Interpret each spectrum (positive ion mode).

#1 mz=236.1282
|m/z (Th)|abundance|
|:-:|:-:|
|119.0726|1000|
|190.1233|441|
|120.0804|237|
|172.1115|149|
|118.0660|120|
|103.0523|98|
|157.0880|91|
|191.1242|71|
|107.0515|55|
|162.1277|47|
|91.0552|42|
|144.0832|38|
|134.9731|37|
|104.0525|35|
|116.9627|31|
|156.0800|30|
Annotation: Likely formula C13H17NO3 ([M+H]+, ion C13H18NO3+). Likely class: Carboxylic acids and derivatives. Eluted at 58 s.
Peak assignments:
  91.0552 C7H7+
  118.0660 C8H8N+
  119.0726 C8H9N+•
  120.0804 C8H10N+
  162.1277 C11H16N+
  172.1115 C12H14N+
  190.1233 C12H16NO+
Structure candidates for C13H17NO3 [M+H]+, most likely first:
  CC(=O)C(C)NC(Cc1ccccc1)C(=O)O (in silico) (0.19)
  not listed (0.81)

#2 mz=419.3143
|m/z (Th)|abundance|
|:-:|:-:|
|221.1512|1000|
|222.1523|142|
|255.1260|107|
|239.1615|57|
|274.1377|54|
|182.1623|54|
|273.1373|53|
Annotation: Composition C24H44NaO4+; not identified further. Eluted at 403 s.
Peak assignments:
  221.1512 C12H22NaO2+
  239.1615 C12H24NaO3+

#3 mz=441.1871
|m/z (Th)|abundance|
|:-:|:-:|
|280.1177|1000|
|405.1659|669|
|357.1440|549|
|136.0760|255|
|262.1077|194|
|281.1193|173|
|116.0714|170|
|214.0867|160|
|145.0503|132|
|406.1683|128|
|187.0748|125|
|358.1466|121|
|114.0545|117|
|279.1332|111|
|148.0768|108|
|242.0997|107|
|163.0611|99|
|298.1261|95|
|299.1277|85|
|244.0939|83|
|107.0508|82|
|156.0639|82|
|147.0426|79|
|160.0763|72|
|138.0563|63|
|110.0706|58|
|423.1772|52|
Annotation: Likely formula C20H28N2O9 ([M+H]+, ion C20H29N2O9+). Likely class: Carboxylic acids and derivatives. Eluted at 40 s.
Peak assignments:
  114.0545 C5H8NO2+
  116.0714 C5H10NO2+
  136.0760 C8H10NO+
  145.0503 C6H9O4+
  148.0768 C9H10NO+
  160.0763 C10H10NO+
  163.0611 C6H11O5+
  187.0748 C12H11O2+
  214.0867 C13H12NO2+
  262.1077 C14H16NO4+
  280.1177 C14H18NO5+
  299.1277 C18H19O4+
  357.1440 C19H21N2O5+
  405.1659 C20H25N2O7+
  423.1772 C20H27N2O8+
Structure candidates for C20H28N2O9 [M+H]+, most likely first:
  O=C(CNC(Cc1ccc(O)cc1)C(=O)N1CCCC1C(=O)O)C(O)C(O)C(O)CO (in silico) (0.07)
  O=C(O)C1CCCN1C(=O)C(Cc1ccc(O)cc1)NCC1(O)OC(CO)C(O)C1O (in silico) (0.06)
  not listed (0.87)

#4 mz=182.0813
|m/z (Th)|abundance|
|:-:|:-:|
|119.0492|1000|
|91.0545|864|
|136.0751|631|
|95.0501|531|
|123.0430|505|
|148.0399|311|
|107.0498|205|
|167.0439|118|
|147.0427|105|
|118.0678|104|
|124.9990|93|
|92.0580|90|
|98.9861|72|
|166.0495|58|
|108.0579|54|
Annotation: Tyrosine, C9H11NO3, [M+H]+, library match (level 2). SMILES NC(Cc1ccc(O)cc1)C(=O)O. Belongs to Carboxylic acids and derivatives. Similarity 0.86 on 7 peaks. Eluted at 21 s.
Peak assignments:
  91.0545 C7H7+ benzyl/tropylium
  95.0501 C6H7O+ (*c1ccc(O)cc1)
  119.0492 C8H7O+
  136.0751 C8H10NO+ tyrosine immonium

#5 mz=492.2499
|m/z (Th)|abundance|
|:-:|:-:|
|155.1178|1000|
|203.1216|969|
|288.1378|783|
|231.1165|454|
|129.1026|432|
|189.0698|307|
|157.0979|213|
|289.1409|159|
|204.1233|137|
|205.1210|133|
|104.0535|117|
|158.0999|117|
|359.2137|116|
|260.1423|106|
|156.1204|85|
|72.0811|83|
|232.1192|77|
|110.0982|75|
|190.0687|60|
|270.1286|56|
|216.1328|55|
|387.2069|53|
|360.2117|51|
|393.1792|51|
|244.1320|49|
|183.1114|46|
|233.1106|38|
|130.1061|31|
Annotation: Likely formula C20H37N5O7S ([M+H]+, ion C20H38N5O7S+). Likely class: Polypeptides. Eluted at 166 s.
Peak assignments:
  72.0811 C4H10N+
  104.0535 C4H10NS+
  129.1026 C6H13N2O+
  155.1178 C8H15N2O+
  157.0979 C7H13N2O2+
  158.0999 C8H16NS+
  190.0687 C11H12NS+
  203.1216 C9H19N2OS+
  205.1210 C11H15N3O+•
  260.1423 C11H22N3O2S+
  288.1378 C12H22N3O3S+
  387.2069 C17H31N4O4S+
Structure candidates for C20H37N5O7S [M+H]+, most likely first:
  CSCCC(NC(=O)C(N)C(C)C)C(=O)NCC(=O)NC(C(=O)NC(CO)C(=O)O)C(C)C (in silico) (0.15)
  not listed (0.85)

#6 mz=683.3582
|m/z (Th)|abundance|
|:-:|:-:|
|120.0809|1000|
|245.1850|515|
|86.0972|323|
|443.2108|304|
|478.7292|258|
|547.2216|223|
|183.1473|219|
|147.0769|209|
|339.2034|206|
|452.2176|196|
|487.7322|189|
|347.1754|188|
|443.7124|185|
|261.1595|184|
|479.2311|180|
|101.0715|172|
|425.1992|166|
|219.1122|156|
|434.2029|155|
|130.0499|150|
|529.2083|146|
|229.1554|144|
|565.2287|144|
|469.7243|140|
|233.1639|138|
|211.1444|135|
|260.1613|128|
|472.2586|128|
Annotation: Formula only (level 4): C36H43FN10O3, [M+H]+. Eluted at 280 s.
Peak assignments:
  86.0972 C5H12N+
  101.0715 C4H9N2O+
  120.0809 C8H10N+
  130.0499 C5H8NO3+
  147.0769 C5H11N2O3+
  211.1444 C11H19N2O2+
  229.1554 C11H21N2O3+
  260.1613 C12H18N7+
  434.2029 C29H25FN3+
  452.2176 C21H26N9O3+

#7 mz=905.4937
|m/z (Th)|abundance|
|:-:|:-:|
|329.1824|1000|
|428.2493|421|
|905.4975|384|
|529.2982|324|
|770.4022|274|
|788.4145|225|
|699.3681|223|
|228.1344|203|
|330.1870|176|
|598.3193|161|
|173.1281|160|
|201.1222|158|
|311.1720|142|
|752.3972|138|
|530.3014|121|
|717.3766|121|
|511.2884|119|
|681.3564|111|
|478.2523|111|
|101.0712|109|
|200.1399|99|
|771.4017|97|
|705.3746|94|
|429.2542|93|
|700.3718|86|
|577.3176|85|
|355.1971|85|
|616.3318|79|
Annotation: Likely formula C38H68N10O15 ([M+H]+, ion C38H69N10O15+). Eluted at 202 s.
Peak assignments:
  101.0712 C4H9N2O+
  173.1281 C8H17N2O2+
  200.1399 C9H18N3O2+
  228.1344 C10H18N3O3+
  770.4022 C30H58N8O15+•
  788.4145 C33H58N9O13+
  905.4975 C38H69N10O15+ precursor
Structure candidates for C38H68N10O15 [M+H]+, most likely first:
  CC(NC(=O)C(NC(=O)C(CO)NC(=O)C(NC(=O)C(NC(=O)C(CCC(N)=O)NC(=O)C(NC(=O)C(N)C(C)O)C(C)C)C(C)C)C(C)O)C(C)O)C(=O)NC(C(=O)O)C(C)C (0.10)
  CC(C)CC(NC(=O)C(N)CO)C(=O)NC(CCC(N)=O)C(=O)NC(C(=O)NC(C(=O)NC(CO)C(=O)NC(C(=O)NC(C)C(=O)NC(C(=O)O)C(C)C)C(C)O)C(C)O)C(C)C (in silico) (0.04)
  not listed (0.86)

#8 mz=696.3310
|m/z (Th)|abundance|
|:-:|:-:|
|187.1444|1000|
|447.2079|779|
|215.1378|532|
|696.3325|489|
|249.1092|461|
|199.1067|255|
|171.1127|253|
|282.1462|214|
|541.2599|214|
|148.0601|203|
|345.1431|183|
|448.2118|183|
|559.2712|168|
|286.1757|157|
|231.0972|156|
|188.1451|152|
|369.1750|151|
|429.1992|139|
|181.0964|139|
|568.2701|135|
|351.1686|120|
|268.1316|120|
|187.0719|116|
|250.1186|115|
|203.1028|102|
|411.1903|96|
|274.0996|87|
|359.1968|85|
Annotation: Ion C38H43FN7O5+; neutral C38H42FN7O5, RDBE 21; structure open. Eluted at 191 s.
Peak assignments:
  148.0601 C5H10NO4+
  171.1127 C8H15N2O2+
  187.1444 C9H19N2O2+
  199.1067 C7H13N5O2+•
  203.1028 C8H15N2O4+
  231.0972 C9H15N2O5+
  249.1092 C10H13N6O2+
  250.1186 C12H16N3O3+
  274.0996 C14H13FN3O2+
  345.1431 C16H19N5O4+•
  351.1686 C16H23N4O5+
  696.3325 C38H43FN7O5+ precursor

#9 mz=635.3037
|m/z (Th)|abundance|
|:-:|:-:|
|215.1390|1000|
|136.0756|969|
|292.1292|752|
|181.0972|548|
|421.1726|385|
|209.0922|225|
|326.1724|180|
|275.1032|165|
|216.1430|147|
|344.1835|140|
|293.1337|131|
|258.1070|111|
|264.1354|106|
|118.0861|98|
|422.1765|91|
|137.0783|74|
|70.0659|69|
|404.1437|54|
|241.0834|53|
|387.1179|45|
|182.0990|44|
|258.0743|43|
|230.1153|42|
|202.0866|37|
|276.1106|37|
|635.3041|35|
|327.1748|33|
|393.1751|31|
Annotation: Likely formula C29H42N6O10 ([M+H]+, ion C29H43N6O10+). Likely class: Carboxylic acids and derivatives. Eluted at 179 s.
Peak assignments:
  70.0659 C4H8N+
  118.0861 C5H12NO2+
  136.0756 C8H10NO+
  181.0972 C9H13N2O2+
  209.0922 C10H13N2O3+
  215.1390 C10H19N2O3+
  264.1354 C13H18N3O3+
  292.1292 C14H18N3O4+
  326.1724 C15H24N3O5+
  421.1726 C19H25N4O7+
  635.3041 C29H43N6O10+ precursor
Structure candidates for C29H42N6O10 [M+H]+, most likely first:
  CC(C)C(NC(=O)C1CCCN1C(=O)C(CCC(=O)O)NC(=O)C(CCC(N)=O)NC(=O)C(N)Cc1ccc(O)cc1)C(=O)O (in silico) (0.23)
  not listed (0.77)

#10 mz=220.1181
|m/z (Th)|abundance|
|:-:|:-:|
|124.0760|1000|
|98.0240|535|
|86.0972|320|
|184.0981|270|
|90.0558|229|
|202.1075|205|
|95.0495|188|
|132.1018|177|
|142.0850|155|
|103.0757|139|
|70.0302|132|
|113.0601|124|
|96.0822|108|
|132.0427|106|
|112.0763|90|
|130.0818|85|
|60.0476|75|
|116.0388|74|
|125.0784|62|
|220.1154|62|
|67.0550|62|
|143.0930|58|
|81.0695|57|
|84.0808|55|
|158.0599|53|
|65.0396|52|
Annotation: Composition C9H18NO5+; not identified further. Likely class: Organooxygen compounds. Eluted at 32 s.
Peak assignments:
  65.0396 C5H5+
  67.0550 C5H7+
  81.0695 C6H9+
  84.0808 C5H10N+
  86.0972 C5H12N+
  90.0558 C3H8NO2+
  95.0495 C6H7O+
  98.0240 C4H4NO2+
  103.0757 C5H11O2+
  112.0763 C6H10NO+
  113.0601 C6H9O2+
  124.0760 C7H10NO+
  132.1018 C6H14NO2+
  184.0981 C9H14NO3+
  202.1075 C9H16NO4+

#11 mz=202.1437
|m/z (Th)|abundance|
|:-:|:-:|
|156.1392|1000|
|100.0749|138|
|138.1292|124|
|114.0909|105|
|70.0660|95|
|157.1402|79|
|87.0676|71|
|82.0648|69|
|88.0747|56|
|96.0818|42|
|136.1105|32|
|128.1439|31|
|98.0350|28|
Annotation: Likely formula C10H19NO3 ([M+H]+, ion C10H20NO3+). Likely class: Carboxylic acids and derivatives. Eluted at 29 s.
Peak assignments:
  70.0660 C4H8N+
  82.0648 C5H8N+
  96.0818 C6H10N+
  100.0749 C5H10NO+
  114.0909 C6H12NO+
  156.1392 C9H18NO+
Structure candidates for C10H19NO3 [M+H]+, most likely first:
  CC(=O)C(C)NC(CC(C)C)C(=O)O (in silico) (0.17)
  4-methyl-2-(2-oxobutylamino)pentanoic acid, CCC(=O)CNC(CC(C)C)C(=O)O (0.07)
  not listed (0.76)

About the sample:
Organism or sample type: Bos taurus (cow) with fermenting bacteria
Instrument: maXis
Preparation in this study: Ethanol-water extraction (FoodOmics protocol); C18 reverse-phase UHPLC, Bruker maXis Impact HD, ESI positive, MS and MS/MS; sulfadimethoxine internal standard.
Brand: Sun Valley Dairy
Method: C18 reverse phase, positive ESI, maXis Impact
Material: yogurt
Extract: ethanol-water (19:1)
Dataset: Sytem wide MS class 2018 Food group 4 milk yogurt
Keywords: yogurt, milk, food, GFOP
